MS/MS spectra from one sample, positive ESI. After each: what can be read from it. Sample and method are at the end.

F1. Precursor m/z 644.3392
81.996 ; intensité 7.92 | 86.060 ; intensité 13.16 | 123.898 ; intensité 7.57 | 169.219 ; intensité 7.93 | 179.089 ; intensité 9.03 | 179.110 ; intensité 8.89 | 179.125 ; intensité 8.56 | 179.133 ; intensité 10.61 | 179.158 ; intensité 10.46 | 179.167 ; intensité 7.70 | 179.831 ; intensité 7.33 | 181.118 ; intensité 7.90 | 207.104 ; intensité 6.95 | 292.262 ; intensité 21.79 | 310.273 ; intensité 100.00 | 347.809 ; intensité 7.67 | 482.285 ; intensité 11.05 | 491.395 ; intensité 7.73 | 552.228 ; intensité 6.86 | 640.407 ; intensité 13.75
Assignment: Unknown. It comes off at 13.2 min.

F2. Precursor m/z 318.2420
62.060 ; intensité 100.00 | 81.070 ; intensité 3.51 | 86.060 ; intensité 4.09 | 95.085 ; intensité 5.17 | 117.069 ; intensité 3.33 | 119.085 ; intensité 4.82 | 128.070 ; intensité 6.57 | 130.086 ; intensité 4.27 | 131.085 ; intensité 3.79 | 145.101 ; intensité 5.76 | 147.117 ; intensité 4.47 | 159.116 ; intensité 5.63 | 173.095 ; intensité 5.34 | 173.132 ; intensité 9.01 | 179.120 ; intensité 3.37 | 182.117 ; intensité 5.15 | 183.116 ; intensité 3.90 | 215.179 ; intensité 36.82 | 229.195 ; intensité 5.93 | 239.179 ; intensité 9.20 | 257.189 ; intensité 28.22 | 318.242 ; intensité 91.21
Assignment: Fragments are those of a N-acylethanolamine. Mass fits NAE 18:5, C20H31NO2, as [M+H]+. It comes off at 13.1 min.
Peaks:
- 62.060 = C2H8NO+
- 86.060 = C4H8NO+
- 95.085 = C7H11+
- 119.085 = C9H11+
- 128.070 = C6H10NO2+
- 130.086 = C6H12NO2+
- 145.101 = C11H13+
- 147.117 = C11H15+
- 159.116 = C12H15+
- 173.095 = C12H13O+
- 173.132 = C13H17+
- 182.117 = C10H16NO2+
- 215.179 = C16H23+
- 229.195 = C17H25+
- 239.179 = C18H23+
- 257.189 = C18H25O+
- 318.242 = C20H32NO2+ precursor

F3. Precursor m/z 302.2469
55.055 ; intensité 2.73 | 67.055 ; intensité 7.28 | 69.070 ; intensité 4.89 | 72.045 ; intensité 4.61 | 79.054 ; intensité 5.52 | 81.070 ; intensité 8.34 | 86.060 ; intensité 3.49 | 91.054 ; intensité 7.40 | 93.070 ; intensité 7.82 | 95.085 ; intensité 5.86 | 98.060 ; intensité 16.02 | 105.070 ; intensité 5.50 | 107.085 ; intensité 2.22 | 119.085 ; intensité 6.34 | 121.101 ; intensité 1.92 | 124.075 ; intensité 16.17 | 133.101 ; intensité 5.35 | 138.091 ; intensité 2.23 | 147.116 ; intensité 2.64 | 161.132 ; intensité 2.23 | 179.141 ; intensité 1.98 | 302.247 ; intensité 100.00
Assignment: Composition C20H32NO+; not identified further. It comes off at 13.2 min.
Peaks:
- 55.055 = C4H7+
- 67.055 = C5H7+
- 69.070 = C5H9+
- 72.045 = C3H6NO+
- 79.054 = C6H7+
- 81.070 = C6H9+
- 86.060 = C4H8NO+
- 91.054 = C7H7+
- 93.070 = C7H9+
- 95.085 = C7H11+
- 98.060 = C5H8NO+
- 105.070 = C8H9+
- 107.085 = C8H11+
- 119.085 = C9H11+
- 121.101 = C9H13+
- 124.075 = C7H10NO+
- 133.101 = C10H13+
- 138.091 = C8H12NO+
- 147.116 = C11H15+
- 161.132 = C12H17+
- 302.247 = C20H32NO+ precursor

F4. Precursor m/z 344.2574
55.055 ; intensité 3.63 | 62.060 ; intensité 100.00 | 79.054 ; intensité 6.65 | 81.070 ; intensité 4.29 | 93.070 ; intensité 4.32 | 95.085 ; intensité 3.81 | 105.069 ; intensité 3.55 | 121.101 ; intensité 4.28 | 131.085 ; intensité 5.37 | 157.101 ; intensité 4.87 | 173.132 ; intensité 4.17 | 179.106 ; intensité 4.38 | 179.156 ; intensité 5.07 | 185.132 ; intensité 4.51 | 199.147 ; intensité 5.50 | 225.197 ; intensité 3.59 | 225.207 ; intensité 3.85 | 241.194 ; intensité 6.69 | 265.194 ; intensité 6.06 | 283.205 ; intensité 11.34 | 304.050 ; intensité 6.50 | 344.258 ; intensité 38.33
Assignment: NAE 20:6, C22H33NO2, [M+H]+; N-acylethanolamine by its class-specific fragments. Double-bond position and branching are not determined. It comes off at 13.1 min.
Peaks:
- 62.060 = C2H8NO+
- 79.054 = C6H7+
- 81.070 = C6H9+
- 93.070 = C7H9+
- 121.101 = C9H13+
- 131.085 = C10H11+
- 157.101 = C12H13+
- 173.132 = C13H17+
- 179.106 = C11H15O2+
- 185.132 = C14H17+
- 199.147 = C15H19+
- 241.194 = C18H25+
- 265.194 = C20H25+
- 283.205 = C20H27O+
- 344.258 = C22H34NO2+ precursor

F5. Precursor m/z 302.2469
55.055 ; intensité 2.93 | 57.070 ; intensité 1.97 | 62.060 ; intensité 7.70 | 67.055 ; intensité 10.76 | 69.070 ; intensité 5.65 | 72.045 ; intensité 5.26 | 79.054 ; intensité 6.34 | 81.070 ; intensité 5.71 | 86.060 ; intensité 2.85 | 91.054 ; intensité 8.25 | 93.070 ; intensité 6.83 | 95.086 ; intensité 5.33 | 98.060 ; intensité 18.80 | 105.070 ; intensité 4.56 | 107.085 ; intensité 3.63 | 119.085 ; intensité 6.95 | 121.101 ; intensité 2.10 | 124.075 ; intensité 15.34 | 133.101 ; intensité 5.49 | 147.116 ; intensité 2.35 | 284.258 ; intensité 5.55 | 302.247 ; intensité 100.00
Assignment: Composition C20H32NO+; not identified further. It comes off at 13.1 min.
Peaks:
- 55.055 = C4H7+
- 57.070 = C4H9+
- 62.060 = C2H8NO+
- 67.055 = C5H7+
- 69.070 = C5H9+
- 72.045 = C3H6NO+
- 79.054 = C6H7+
- 81.070 = C6H9+
- 86.060 = C4H8NO+
- 91.054 = C7H7+
- 93.070 = C7H9+
- 95.086 = C7H11+
- 98.060 = C5H8NO+
- 105.070 = C8H9+
- 107.085 = C8H11+
- 119.085 = C9H11+
- 121.101 = C9H13+
- 124.075 = C7H10NO+
- 133.101 = C10H13+
- 147.116 = C11H15+
- 302.247 = C20H32NO+ precursor

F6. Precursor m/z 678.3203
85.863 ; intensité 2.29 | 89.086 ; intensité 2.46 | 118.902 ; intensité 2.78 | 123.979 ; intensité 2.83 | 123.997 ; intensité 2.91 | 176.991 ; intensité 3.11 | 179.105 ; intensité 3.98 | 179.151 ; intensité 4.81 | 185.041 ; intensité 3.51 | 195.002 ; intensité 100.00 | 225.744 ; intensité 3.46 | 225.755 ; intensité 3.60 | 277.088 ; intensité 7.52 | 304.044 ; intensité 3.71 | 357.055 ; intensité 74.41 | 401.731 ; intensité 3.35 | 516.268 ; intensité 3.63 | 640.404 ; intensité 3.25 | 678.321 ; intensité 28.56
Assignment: No confident match or formula. It comes off at 13.1 min.

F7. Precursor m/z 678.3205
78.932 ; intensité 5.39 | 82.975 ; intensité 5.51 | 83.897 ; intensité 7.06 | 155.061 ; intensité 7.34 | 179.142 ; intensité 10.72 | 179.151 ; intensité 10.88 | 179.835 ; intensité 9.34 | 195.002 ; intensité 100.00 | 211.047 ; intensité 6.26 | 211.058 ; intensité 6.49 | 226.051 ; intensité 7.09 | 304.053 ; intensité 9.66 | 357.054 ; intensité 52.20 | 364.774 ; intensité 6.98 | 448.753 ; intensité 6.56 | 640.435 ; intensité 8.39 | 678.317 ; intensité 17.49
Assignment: No annotation. It comes off at 13.2 min.

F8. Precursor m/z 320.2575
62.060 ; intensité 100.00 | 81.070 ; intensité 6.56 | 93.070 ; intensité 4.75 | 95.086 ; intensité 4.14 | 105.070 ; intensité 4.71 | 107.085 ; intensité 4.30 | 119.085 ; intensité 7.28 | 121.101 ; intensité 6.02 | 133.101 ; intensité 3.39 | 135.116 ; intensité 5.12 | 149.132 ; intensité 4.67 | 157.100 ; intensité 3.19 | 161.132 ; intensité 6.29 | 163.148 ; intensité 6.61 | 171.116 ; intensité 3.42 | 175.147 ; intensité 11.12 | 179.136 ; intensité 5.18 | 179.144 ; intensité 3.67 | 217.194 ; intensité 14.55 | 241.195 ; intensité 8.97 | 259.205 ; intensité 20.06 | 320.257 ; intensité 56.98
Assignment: N-acylethanolamine; NAE 18:4; C20H33NO2; [M+H]+. Double-bond position and branching are not determined. It comes off at 13.2 min.
Peaks:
- 62.060 = C2H8NO+
- 81.070 = C6H9+
- 93.070 = C7H9+
- 95.086 = C7H11+
- 105.070 = C8H9+
- 107.085 = C8H11+
- 119.085 = C9H11+
- 121.101 = C9H13+
- 135.116 = C10H15+
- 149.132 = C11H17+
- 161.132 = C12H17+
- 163.148 = C12H19+
- 175.147 = C13H19+
- 217.194 = C16H25+
- 241.195 = C18H25+
- 259.205 = C18H27O+
- 320.257 = C20H34NO2+ precursor

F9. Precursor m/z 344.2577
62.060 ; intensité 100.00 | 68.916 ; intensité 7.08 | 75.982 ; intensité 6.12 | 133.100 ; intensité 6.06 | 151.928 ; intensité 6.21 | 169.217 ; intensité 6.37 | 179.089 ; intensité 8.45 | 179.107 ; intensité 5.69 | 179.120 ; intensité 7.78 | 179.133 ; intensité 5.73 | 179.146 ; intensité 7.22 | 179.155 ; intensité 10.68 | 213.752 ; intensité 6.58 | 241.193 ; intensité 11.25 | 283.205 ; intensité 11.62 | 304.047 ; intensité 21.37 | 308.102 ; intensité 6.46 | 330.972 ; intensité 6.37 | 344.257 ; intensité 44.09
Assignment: Lipid: NAE 20:6 (C22H33NO2, [M+H]+). It comes off at 13.2 min.
Peaks:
- 62.060 = C2H8NO+
- 133.100 = C10H13+
- 179.107 = C11H15O2+
- 283.205 = C20H27O+
- 344.257 = C22H34NO2+ precursor

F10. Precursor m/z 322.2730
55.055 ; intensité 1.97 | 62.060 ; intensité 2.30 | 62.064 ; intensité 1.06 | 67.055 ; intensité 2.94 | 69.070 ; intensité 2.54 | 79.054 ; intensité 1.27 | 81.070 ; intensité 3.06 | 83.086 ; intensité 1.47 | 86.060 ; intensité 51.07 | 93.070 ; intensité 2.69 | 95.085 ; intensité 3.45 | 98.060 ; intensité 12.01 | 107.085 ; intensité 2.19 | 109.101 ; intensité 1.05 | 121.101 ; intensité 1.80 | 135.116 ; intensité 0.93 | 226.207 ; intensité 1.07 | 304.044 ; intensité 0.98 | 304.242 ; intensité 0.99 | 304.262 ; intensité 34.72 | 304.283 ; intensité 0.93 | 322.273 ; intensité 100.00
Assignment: Composition C20H36NO2+; not identified further. It comes off at 13.2 min.
Peaks:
- 62.060 = C2H8NO+
- 67.055 = C5H7+
- 69.070 = C5H9+
- 81.070 = C6H9+
- 86.060 = C4H8NO+
- 93.070 = C7H9+
- 95.085 = C7H11+
- 98.060 = C5H8NO+
- 107.085 = C8H11+
- 304.262 = C20H34NO+
- 322.273 = C20H36NO2+ precursor

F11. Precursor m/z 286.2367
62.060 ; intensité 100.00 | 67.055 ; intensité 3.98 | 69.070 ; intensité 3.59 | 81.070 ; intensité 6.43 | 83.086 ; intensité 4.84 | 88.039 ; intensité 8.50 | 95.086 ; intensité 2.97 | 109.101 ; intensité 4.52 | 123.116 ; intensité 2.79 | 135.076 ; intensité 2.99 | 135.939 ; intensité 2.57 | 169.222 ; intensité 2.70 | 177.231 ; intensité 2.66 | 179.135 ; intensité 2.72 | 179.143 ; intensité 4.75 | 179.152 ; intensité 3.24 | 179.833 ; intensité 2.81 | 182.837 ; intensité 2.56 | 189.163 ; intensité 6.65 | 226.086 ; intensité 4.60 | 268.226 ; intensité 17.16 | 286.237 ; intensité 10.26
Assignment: Ion C16H32NO3+, likely [M+H]+ of C16H31NO3; structure open. Class: Organonitrogen compounds. It comes off at 13.1 min.
Peaks:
- 62.060 = C2H8NO+
- 81.070 = C6H9+
- 83.086 = C6H11+
- 88.039 = C3H6NO2+
- 109.101 = C8H13+
- 189.163 = C14H21+
- 268.226 = C16H30NO2+
- 286.237 = C16H32NO3+ precursor

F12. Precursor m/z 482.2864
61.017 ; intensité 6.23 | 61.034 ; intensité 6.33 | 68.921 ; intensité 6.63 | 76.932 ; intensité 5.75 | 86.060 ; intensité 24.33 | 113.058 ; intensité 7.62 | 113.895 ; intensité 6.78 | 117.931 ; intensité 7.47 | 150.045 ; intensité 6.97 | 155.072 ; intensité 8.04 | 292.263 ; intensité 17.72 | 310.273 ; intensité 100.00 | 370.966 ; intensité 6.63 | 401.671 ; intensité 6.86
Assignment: Unassigned. It comes off at 13.1 min.

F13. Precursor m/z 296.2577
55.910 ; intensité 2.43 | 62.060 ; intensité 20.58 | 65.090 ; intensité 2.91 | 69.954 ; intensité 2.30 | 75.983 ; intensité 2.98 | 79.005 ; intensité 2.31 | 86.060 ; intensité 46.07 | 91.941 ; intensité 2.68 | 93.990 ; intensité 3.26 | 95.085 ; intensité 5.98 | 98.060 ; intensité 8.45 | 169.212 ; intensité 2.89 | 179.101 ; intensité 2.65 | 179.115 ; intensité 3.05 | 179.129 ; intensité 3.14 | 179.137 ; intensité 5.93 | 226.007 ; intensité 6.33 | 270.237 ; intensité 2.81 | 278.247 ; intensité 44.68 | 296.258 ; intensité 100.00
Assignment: Fragments are those of a N-acylethanolamine. Mass fits NAE 16:2, C18H33NO2, as [M+H]+. It comes off at 13.2 min.
Peaks:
- 62.060 = C2H8NO+
- 86.060 = C4H8NO+
- 95.085 = C7H11+
- 98.060 = C5H8NO+
- 278.247 = C18H32NO+
- 296.258 = C18H34NO2+ precursor

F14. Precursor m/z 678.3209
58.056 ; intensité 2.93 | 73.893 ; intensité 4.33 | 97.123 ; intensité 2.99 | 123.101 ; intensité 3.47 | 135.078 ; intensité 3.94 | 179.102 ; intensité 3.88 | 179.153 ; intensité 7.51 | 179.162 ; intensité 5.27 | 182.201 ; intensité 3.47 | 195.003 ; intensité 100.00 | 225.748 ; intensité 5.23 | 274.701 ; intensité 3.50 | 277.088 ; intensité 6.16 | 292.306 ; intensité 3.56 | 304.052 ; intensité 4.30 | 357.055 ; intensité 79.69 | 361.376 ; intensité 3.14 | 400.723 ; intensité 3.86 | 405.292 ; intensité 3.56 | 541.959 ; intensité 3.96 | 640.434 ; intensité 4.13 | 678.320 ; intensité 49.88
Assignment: Unknown. It comes off at 13.1 min.

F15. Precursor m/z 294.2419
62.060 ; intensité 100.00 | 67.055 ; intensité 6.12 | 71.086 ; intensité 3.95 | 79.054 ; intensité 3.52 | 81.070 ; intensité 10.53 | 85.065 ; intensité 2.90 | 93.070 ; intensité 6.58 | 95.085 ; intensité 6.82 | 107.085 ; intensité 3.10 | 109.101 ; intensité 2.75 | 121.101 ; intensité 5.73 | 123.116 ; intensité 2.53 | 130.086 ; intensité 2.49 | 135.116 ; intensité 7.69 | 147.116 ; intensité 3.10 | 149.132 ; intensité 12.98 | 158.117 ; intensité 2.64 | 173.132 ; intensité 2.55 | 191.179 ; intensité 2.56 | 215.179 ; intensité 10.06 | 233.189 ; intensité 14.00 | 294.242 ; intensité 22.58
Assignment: N-acylethanolamine; NAE 16:3; C18H31NO2; [M+H]+. It comes off at 13.2 min.
Peaks:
- 62.060 = C2H8NO+
- 67.055 = C5H7+
- 81.070 = C6H9+
- 93.070 = C7H9+
- 95.085 = C7H11+
- 121.101 = C9H13+
- 135.116 = C10H15+
- 149.132 = C11H17+
- 215.179 = C16H23+
- 233.189 = C16H25O+
- 294.242 = C18H32NO2+ precursor

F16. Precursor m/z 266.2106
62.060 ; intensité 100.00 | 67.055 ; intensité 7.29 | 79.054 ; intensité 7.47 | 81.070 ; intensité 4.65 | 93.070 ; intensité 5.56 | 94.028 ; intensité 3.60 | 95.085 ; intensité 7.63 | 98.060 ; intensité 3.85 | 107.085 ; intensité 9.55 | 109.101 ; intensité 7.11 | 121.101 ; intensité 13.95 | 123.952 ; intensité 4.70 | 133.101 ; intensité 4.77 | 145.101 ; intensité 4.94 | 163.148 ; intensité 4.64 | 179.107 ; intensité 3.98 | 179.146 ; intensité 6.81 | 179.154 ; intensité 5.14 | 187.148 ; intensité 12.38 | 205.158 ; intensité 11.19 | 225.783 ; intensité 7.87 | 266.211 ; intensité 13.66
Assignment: N-acylethanolamine; NAE 14:3; C16H27NO2; [M+H]+. The chain is known only by its carbons and double bonds. It comes off at 13.2 min.
Peaks:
- 62.060 = C2H8NO+
- 67.055 = C5H7+
- 79.054 = C6H7+
- 81.070 = C6H9+
- 93.070 = C7H9+
- 95.085 = C7H11+
- 107.085 = C8H11+
- 109.101 = C8H13+
- 121.101 = C9H13+
- 133.101 = C10H13+
- 145.101 = C11H13+
- 163.148 = C12H19+
- 187.148 = C14H19+
- 205.158 = C14H21O+
- 266.211 = C16H28NO2+ precursor

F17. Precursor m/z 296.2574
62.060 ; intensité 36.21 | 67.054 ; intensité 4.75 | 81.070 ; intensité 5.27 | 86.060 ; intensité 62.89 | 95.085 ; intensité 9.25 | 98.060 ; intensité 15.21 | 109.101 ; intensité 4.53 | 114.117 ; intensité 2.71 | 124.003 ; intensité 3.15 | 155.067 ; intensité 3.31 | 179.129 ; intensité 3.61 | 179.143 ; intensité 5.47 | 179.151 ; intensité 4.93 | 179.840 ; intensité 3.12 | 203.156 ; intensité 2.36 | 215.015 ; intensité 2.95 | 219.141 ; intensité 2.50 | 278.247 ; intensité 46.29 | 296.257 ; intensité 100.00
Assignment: [M+H]+ of NAE 16:2, C18H33NO2 (rule-based lipid annotation). It comes off at 13.1 min.
Peaks:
- 62.060 = C2H8NO+
- 67.054 = C5H7+
- 81.070 = C6H9+
- 86.060 = C4H8NO+
- 95.085 = C7H11+
- 98.060 = C5H8NO+
- 109.101 = C8H13+
- 179.143 = C12H19O+
- 278.247 = C18H32NO+
- 296.257 = C18H34NO2+ precursor

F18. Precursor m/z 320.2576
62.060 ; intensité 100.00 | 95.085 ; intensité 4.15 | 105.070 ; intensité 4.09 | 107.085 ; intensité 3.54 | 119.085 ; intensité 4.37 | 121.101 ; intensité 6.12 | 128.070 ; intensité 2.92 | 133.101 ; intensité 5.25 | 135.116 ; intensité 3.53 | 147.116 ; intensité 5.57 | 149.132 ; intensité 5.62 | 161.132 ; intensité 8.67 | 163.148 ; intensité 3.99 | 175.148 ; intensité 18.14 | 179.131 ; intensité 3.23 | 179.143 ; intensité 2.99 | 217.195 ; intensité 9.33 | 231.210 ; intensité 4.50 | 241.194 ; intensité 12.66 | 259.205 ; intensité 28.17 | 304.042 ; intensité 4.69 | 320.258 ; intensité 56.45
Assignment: Fragments are those of a N-acylethanolamine. Mass fits NAE 18:4, C20H33NO2, as [M+H]+. The chain is known only by its carbons and double bonds. It comes off at 13.2 min.
Peaks:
- 62.060 = C2H8NO+
- 95.085 = C7H11+
- 105.070 = C8H9+
- 119.085 = C9H11+
- 121.101 = C9H13+
- 133.101 = C10H13+
- 147.116 = C11H15+
- 149.132 = C11H17+
- 161.132 = C12H17+
- 175.148 = C13H19+
- 217.195 = C16H25+
- 231.210 = C17H27+
- 241.194 = C18H25+
- 259.205 = C18H27O+
- 320.258 = C20H34NO2+ precursor

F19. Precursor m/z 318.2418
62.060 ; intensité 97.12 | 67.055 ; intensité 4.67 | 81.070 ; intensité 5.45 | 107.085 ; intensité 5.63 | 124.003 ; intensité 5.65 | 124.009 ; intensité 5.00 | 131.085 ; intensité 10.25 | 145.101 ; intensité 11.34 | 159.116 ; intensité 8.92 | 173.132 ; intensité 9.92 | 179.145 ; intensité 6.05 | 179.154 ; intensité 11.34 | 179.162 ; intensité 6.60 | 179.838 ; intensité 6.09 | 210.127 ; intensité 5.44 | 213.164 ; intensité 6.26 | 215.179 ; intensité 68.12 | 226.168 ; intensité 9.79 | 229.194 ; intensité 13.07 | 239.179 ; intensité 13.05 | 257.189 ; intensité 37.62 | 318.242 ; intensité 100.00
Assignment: [M+H]+ of NAE 18:5, C20H31NO2 (rule-based lipid annotation). The chain is known only by its carbons and double bonds. It comes off at 13.1 min.
Peaks:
- 62.060 = C2H8NO+
- 67.055 = C5H7+
- 81.070 = C6H9+
- 107.085 = C8H11+
- 131.085 = C10H11+
- 145.101 = C11H13+
- 159.116 = C12H15+
- 173.132 = C13H17+
- 213.164 = C16H21+
- 215.179 = C16H23+
- 229.194 = C17H25+
- 239.179 = C18H23+
- 257.189 = C18H25O+
- 318.242 = C20H32NO2+ precursor

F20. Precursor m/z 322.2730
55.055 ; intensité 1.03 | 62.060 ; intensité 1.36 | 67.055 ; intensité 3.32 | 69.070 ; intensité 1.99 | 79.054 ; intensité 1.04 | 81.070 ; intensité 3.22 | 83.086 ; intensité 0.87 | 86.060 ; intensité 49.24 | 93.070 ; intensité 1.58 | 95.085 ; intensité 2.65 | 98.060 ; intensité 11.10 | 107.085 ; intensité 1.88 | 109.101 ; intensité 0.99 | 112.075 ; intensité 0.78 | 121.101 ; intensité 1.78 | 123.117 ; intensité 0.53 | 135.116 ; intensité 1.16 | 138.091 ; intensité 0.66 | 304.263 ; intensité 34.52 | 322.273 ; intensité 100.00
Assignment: Composition C20H36NO2+; not identified further. It comes off at 13.1 min.
Peaks:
- 67.055 = C5H7+
- 69.070 = C5H9+
- 81.070 = C6H9+
- 86.060 = C4H8NO+
- 95.085 = C7H11+
- 98.060 = C5H8NO+
- 304.263 = C20H34NO+
- 322.273 = C20H36NO2+ precursor

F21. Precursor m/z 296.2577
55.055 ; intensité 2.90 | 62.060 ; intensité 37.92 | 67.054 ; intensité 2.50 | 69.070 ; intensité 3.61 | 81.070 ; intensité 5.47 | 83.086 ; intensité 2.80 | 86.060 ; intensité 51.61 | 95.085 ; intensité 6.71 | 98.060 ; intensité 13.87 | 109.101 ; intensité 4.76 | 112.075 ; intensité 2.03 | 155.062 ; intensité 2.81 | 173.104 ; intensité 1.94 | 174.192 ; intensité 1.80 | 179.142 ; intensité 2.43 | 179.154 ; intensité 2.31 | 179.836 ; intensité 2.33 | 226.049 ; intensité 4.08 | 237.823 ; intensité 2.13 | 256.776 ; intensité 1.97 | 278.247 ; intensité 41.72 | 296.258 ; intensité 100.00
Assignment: Fragments are those of a N-acylethanolamine. Mass fits NAE 16:2, C18H33NO2, as [M+H]+. The chain is known only by its carbons and double bonds. It comes off at 13.1 min.
Peaks:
- 55.055 = C4H7+
- 62.060 = C2H8NO+
- 67.054 = C5H7+
- 69.070 = C5H9+
- 81.070 = C6H9+
- 83.086 = C6H11+
- 86.060 = C4H8NO+
- 95.085 = C7H11+
- 98.060 = C5H8NO+
- 109.101 = C8H13+
- 179.142 = C12H19O+
- 278.247 = C18H32NO+
- 296.258 = C18H34NO2+ precursor

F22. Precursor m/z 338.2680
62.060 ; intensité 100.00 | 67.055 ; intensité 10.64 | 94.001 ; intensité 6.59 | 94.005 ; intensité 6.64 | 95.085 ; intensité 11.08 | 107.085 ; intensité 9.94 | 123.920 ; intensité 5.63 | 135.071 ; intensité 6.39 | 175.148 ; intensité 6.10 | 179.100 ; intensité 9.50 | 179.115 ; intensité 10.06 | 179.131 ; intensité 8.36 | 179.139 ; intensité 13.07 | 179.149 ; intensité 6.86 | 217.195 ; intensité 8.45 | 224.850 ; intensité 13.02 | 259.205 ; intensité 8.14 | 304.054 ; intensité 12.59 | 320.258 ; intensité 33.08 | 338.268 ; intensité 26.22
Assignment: Ion C20H36NO3+, likely [M+H]+ of C20H35NO3; structure open. It comes off at 13.2 min.
Peaks:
- 62.060 = C2H8NO+
- 67.055 = C5H7+
- 95.085 = C7H11+
- 107.085 = C8H11+
- 175.148 = C13H19+
- 217.195 = C16H25+
- 259.205 = C18H27O+
- 320.258 = C20H34NO2+
- 338.268 = C20H36NO3+ precursor

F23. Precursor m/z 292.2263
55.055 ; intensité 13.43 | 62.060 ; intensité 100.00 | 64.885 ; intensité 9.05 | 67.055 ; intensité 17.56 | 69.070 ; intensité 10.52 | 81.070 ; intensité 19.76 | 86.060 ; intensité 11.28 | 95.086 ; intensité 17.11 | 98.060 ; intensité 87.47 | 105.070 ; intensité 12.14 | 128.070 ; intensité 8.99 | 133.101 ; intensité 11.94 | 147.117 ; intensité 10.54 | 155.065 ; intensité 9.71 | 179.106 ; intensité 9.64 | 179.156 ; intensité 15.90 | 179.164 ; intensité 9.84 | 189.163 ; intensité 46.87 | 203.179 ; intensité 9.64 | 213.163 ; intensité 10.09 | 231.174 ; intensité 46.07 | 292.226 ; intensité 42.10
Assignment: N-acylethanolamine; NAE 16:4; C18H29NO2; [M+H]+. It comes off at 13.2 min.
Peaks:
- 55.055 = C4H7+
- 62.060 = C2H8NO+
- 67.055 = C5H7+
- 69.070 = C5H9+
- 81.070 = C6H9+
- 86.060 = C4H8NO+
- 95.086 = C7H11+
- 98.060 = C5H8NO+
- 105.070 = C8H9+
- 128.070 = C6H10NO2+
- 133.101 = C10H13+
- 147.117 = C11H15+
- 179.106 = C11H15O2+
- 189.163 = C14H21+
- 203.179 = C15H23+
- 213.163 = C16H21+
- 231.174 = C16H23O+
- 292.226 = C18H30NO2+ precursor

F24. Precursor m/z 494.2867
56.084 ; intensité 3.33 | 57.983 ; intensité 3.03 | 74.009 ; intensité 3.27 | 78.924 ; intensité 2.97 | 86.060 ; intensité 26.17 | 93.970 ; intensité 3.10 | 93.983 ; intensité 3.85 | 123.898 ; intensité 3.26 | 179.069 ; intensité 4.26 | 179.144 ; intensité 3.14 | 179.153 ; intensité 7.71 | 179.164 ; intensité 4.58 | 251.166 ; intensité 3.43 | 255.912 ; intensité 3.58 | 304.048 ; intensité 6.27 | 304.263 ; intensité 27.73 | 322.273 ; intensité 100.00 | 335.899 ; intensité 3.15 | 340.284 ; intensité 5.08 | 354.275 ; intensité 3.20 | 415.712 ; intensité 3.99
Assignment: Unassigned. It comes off at 13.2 min.

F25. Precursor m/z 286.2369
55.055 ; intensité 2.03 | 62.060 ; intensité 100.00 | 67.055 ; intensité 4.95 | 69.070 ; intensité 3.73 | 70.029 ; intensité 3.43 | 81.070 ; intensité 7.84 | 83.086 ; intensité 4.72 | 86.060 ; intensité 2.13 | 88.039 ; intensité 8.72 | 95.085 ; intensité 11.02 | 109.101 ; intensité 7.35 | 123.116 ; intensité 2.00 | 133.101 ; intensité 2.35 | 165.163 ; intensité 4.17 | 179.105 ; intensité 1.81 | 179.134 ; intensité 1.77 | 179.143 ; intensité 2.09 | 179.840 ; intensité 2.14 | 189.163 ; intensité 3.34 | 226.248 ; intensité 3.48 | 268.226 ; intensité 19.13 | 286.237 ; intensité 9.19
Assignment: Ion C16H32NO3+, likely [M+H]+ of C16H31NO3; structure open. Class: Organonitrogen compounds. It comes off at 13.2 min.
Peaks:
- 62.060 = C2H8NO+
- 67.055 = C5H7+
- 81.070 = C6H9+
- 83.086 = C6H11+
- 88.039 = C3H6NO2+
- 95.085 = C7H11+
- 109.101 = C8H13+
- 165.163 = C12H21+
- 268.226 = C16H30NO2+
- 286.237 = C16H32NO3+ precursor

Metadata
Run details: run type: pooled QC; method: positive ionization, MS/MS, C18 HPLC-HRMS
Data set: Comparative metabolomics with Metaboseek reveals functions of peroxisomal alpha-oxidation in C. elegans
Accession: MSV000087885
